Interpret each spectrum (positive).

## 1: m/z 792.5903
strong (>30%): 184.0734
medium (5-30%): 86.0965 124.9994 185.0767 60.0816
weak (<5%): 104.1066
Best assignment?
Level 3: PC O-38:6 | C46H82NO7P | [M+H]+. It comes off at 273 s.
Fragment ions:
m/z 184.0734 C5H15NO4P+
m/z 124.9994 C2H6O4P+
m/z 104.1066 C5H14NO+
m/z 86.0965 C5H12N+
m/z 60.0816 C3H10N+

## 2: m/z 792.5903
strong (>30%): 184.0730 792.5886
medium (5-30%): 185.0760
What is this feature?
Level 3: PC O-38:6 | C46H82NO7P | [M+H]+. It comes off at 279 s.
Fragment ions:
m/z 792.5886 C46H83NO7P+ precursor
m/z 184.0730 C5H15NO4P+

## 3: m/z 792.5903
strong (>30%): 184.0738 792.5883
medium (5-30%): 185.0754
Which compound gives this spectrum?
Lipid: PC O-38:6 (C46H82NO7P, [M+H]+). It comes off at 274 s.
Fragment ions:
m/z 792.5883 C46H83NO7P+ precursor
m/z 184.0738 C5H15NO4P+

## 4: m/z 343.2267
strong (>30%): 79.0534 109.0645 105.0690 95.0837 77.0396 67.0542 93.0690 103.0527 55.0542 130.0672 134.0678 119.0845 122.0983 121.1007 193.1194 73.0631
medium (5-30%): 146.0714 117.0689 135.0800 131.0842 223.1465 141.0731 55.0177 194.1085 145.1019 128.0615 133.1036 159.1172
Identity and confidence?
Ion formula C22H31O3+; adduct and structure open. Confidence 1.00. It comes off at 280 s.
Chance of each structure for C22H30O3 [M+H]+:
Trimegestone, CC(O)C(=O)C1(C)CCC2C3CCC4=CC(=O)CCC4=C3CCC21C (0.09)
COC(=O)C=C(C)C=CC=C(C)C=CC1=C(C)C(=O)C(C)CC1(C)C (0.03)
something else (0.88)
Fragment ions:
m/z 194.1085 C15H14+•
m/z 159.1172 C12H15+ (loss of C10H16O3)
m/z 145.1019 C11H13+ (loss of C11H18O3)
m/z 135.0800 C9H11O+
m/z 128.0615 C10H8+•
m/z 121.1007 C9H13+
m/z 119.0845 C9H11+
m/z 117.0689 C9H9+
m/z 109.0645 C7H9O+
m/z 105.0690 C8H9+
m/z 93.0690 C7H9+
m/z 79.0534 C6H7+
m/z 67.0542 C5H7+
m/z 55.0542 C4H7+
m/z 55.0177 C3H3O+

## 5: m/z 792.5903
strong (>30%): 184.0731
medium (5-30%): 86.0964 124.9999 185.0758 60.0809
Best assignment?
Lipid: PC O-38:6 (C46H82NO7P, [M+H]+). It comes off at 281 s.
Fragment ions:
m/z 184.0731 C5H15NO4P+
m/z 124.9999 C2H6O4P+
m/z 86.0964 C5H12N+
m/z 60.0809 C3H10N+

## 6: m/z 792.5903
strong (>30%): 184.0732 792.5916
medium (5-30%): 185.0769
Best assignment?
[M+H]+ of PC O-38:6, C46H82NO7P (rule-based lipid annotation). It comes off at 292 s.
Fragment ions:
m/z 792.5916 C46H83NO7P+ precursor
m/z 184.0732 C5H15NO4P+

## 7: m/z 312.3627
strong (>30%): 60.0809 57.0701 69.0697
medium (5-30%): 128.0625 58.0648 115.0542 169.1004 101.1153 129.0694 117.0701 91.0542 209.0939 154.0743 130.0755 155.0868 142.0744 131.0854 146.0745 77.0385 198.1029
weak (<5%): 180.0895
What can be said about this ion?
Ion formula C21H46N+; adduct and structure open. Confidence 0.91. It comes off at 283 s.
Chance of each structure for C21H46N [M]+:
trimethyl(octadecyl)azanium, CCCCCCCCCCCCCCCCCC[N+](C)(C)C (0.30)
something else (0.70)
Fragment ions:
m/z 69.0697 C5H9+
m/z 60.0809 C3H10N+
m/z 58.0648 C3H8N+
m/z 57.0701 C4H9+

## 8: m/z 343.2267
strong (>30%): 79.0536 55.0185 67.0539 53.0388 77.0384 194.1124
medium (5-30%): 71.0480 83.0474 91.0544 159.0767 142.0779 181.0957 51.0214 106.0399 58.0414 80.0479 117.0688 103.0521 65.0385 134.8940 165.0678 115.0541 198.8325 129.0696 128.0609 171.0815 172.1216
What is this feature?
Ion formula C22H31O3+; adduct and structure open. Confidence 0.97. It comes off at 280 s.
Fragment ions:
m/z 142.0779 C11H10+•
m/z 129.0696 C10H9+
m/z 117.0688 C9H9+
m/z 115.0541 C9H7+
m/z 91.0544 C7H7+
m/z 79.0536 C6H7+
m/z 77.0384 C6H5+
m/z 67.0539 C5H7+
m/z 65.0385 C5H5+
m/z 55.0185 C3H3O+
m/z 53.0388 C4H5+

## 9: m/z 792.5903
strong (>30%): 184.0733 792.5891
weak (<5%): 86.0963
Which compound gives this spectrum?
Level 3: PC O-38:6 | C46H82NO7P | [M+H]+. It comes off at 273 s.
Fragment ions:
m/z 792.5891 C46H83NO7P+ precursor
m/z 184.0733 C5H15NO4P+
m/z 86.0963 C5H12N+

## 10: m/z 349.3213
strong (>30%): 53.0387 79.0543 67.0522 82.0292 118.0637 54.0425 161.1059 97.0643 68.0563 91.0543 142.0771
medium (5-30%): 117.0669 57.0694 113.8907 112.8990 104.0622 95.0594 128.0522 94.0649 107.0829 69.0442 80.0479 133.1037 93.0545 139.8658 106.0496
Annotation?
Ion formula C22H41N2O+; adduct and structure open. Confidence 0.90. It comes off at 290 s.
Fragment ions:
m/z 142.0771 C11H10+•
m/z 104.0622 C8H8+•
m/z 97.0643 C6H9O+
m/z 95.0594 C5H7N2+
m/z 94.0649 C6H8N+
m/z 91.0543 C7H7+
m/z 82.0292 C4H4NO+
m/z 79.0543 C6H7+
m/z 69.0442 C3H5N2+
m/z 57.0694 C4H9+
m/z 53.0387 C4H5+

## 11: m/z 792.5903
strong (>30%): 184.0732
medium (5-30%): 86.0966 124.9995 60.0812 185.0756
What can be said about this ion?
Lipid: PC O-38:6 (C46H82NO7P, [M+H]+). It comes off at 277 s.
Fragment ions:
m/z 184.0732 C5H15NO4P+
m/z 124.9995 C2H6O4P+
m/z 86.0966 C5H12N+
m/z 60.0812 C3H10N+

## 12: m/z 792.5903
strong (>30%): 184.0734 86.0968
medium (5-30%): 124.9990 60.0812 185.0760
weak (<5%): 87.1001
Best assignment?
Lipid: PC O-38:6 (C46H82NO7P, [M+H]+). It comes off at 275 s.
Fragment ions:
m/z 184.0734 C5H15NO4P+
m/z 124.9990 C2H6O4P+
m/z 86.0968 C5H12N+
m/z 60.0812 C3H10N+

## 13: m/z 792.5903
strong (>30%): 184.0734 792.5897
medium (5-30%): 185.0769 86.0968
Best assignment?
Lipid: PC O-38:6 (C46H82NO7P, [M+H]+). It comes off at 278 s.
Fragment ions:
m/z 792.5897 C46H83NO7P+ precursor
m/z 184.0734 C5H15NO4P+
m/z 86.0968 C5H12N+

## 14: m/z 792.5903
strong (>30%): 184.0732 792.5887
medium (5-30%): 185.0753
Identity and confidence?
Level 3: PC O-38:6 | C46H82NO7P | [M+H]+. It comes off at 275 s.
Fragment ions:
m/z 792.5887 C46H83NO7P+ precursor
m/z 184.0732 C5H15NO4P+

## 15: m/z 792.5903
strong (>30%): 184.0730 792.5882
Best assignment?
Lipid: PC O-38:6 (C46H82NO7P, [M+H]+). It comes off at 271 s.
Fragment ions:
m/z 792.5882 C46H83NO7P+ precursor
m/z 184.0730 C5H15NO4P+

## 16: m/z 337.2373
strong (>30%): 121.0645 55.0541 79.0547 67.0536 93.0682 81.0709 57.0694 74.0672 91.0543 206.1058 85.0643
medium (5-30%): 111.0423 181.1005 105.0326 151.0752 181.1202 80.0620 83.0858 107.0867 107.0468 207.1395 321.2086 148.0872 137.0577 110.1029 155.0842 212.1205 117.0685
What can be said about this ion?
Ion formula C20H33O4+; adduct and structure open. Confidence 1.00. It comes off at 285 s.
Fragment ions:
m/z 181.1005 C14H13+ (loss of C6H20O4)
m/z 151.0752 C9H11O2+ (loss of C11H22O2)
m/z 148.0872 C10H12O+•
m/z 121.0645 C8H9O+
m/z 105.0326 C7H5O+
m/z 91.0543 C7H7+
m/z 85.0643 C5H9O+
m/z 83.0858 C6H11+
m/z 79.0547 C6H7+
m/z 67.0536 C5H7+
m/z 57.0694 C4H9+
m/z 55.0541 C4H7+

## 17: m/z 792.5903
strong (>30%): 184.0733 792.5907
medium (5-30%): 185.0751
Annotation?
ether phosphatidylcholine; PC O-38:6; C46H82NO7P; [M+H]+. It comes off at 291 s.
Fragment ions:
m/z 792.5907 C46H83NO7P+ precursor
m/z 184.0733 C5H15NO4P+

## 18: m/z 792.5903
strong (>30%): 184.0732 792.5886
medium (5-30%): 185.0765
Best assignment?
[M+H]+ of PC O-38:6, C46H82NO7P (rule-based lipid annotation). Only the total of carbons and double bonds is known. It comes off at 282 s.
Fragment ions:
m/z 792.5886 C46H83NO7P+ precursor
m/z 184.0732 C5H15NO4P+

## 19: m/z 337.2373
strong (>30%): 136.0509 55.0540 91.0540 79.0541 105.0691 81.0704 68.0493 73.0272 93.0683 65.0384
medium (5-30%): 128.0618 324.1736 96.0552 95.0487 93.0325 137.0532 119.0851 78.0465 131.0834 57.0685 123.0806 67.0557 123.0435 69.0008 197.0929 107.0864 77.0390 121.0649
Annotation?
Ion formula C20H33O4+; adduct and structure open. Class: Fatty Acyls. Confidence 1.00. It comes off at 285 s.
Fragment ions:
m/z 136.0509 C8H8O2+•
m/z 128.0618 C10H8+•
m/z 123.0806 C8H11O+
m/z 123.0435 C7H7O2+
m/z 121.0649 C8H9O+
m/z 119.0851 C9H11+
m/z 107.0864 C8H11+
m/z 105.0691 C8H9+
m/z 95.0487 C6H7O+
m/z 93.0325 C6H5O+
m/z 91.0540 C7H7+
m/z 81.0704 C6H9+
m/z 79.0541 C6H7+
m/z 78.0465 C6H6+•
m/z 77.0390 C6H5+
m/z 65.0384 C5H5+
m/z 55.0540 C4H7+

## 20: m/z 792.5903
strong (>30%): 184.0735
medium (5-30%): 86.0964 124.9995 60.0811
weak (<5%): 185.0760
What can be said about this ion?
ether phosphatidylcholine; PC O-38:6; C46H82NO7P; [M+H]+. It comes off at 283 s.
Fragment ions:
m/z 184.0735 C5H15NO4P+
m/z 124.9995 C2H6O4P+
m/z 86.0964 C5H12N+
m/z 60.0811 C3H10N+

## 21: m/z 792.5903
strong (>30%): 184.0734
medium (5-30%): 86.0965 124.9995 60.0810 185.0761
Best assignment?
[M+H]+ of PC O-38:6, C46H82NO7P (rule-based lipid annotation). It comes off at 291 s.
Fragment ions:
m/z 184.0734 C5H15NO4P+
m/z 124.9995 C2H6O4P+
m/z 86.0965 C5H12N+
m/z 60.0810 C3H10N+

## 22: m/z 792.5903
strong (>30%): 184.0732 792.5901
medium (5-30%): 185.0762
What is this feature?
Lipid: PC O-38:6 (C46H82NO7P, [M+H]+). It comes off at 280 s.
Fragment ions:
m/z 792.5901 C46H83NO7P+ precursor
m/z 184.0732 C5H15NO4P+

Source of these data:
Organism or sample type: Tunicata
Mass spectrometer: 6545 Q-TOF LC/MS
Preparation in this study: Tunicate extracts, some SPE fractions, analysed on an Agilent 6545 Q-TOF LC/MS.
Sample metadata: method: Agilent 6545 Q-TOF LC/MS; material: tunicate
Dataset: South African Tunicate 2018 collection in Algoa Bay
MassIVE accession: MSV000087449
